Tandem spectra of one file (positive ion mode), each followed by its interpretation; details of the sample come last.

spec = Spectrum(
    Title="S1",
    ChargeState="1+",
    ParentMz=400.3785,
    ms2=[(400.380, 23, "precursor"), (312.299, 17), (311.294, 100, "C20H39O2+ (loss of C4H11NO)"), (260.264, 5), (195.971, 5), (159.831, 4), (76.055, 4), (66.099, 4)]
)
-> The ion is C24H50NO3+. Confidence 0.91. Retention time: 8.4 min.

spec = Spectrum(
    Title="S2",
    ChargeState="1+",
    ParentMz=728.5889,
    ms2=[(276.232, 8, "C18H30NO+"), (234.097, 8, "C9H16NO6+"), (170.907, 7), (133.086, 51), (89.060, 100), (85.101, 17, "C6H13+"), (81.068, 6), (73.065, 8, "C4H9O+"), (71.086, 30, "C5H11+"), (57.070, 13, "C4H9+")]
)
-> Likely formula C38H78O11 ([M+NH4]+, ion C38H82NO11+). Confidence 0.91. Retention time: 9.1 min.
Possible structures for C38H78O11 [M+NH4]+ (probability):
- CCCCCCCCCCCCCCCCCCOCCOCCOCCOCCOCCOCCOCCOCCOCCOCCO: 0.52
- none of these: 0.48

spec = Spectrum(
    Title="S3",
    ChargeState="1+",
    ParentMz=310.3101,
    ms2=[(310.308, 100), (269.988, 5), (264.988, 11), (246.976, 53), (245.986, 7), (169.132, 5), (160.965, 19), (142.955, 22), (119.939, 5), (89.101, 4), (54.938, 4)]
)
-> No confident match or formula. Retention time: 9.6 min.

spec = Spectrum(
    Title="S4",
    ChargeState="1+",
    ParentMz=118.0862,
    ms2=[(118.086, 100, "precursor"), (98.903, 2), (95.016, 2), (87.906, 2), (76.933, 3), (59.073, 12), (58.066, 9, "C3H8N+ (loss of C2H4O2)"), (53.039, 3, "C4H5+ (loss of CH7NO2)")]
)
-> The ion is C5H12NO2+. Likely class: Carboxylic acids and derivatives. Confidence 1.00. Retention time: 9.7 min.

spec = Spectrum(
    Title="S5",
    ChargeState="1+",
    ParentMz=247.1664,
    ms2=[(236.879, 3), (226.894, 25), (208.883, 22), (205.905, 4), (197.889, 3), (188.118, 4, "C11H14N3+ (loss of CH5N3)"), (165.113, 3), (148.087, 5, "C8H10N3+ (loss of C4H9N3)"), (125.090, 3), (124.087, 100, "C6H10N3+")]
)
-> The ion is C12H19N6+. Another ion of the same compound would help confirm this. Confidence 0.93. Retention time: 11.9 min.

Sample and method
Mass spectrometer: Q Exactive
Method: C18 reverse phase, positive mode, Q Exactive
Run type: blank
Data set: CMI - SEED - Cecum Metabolomics
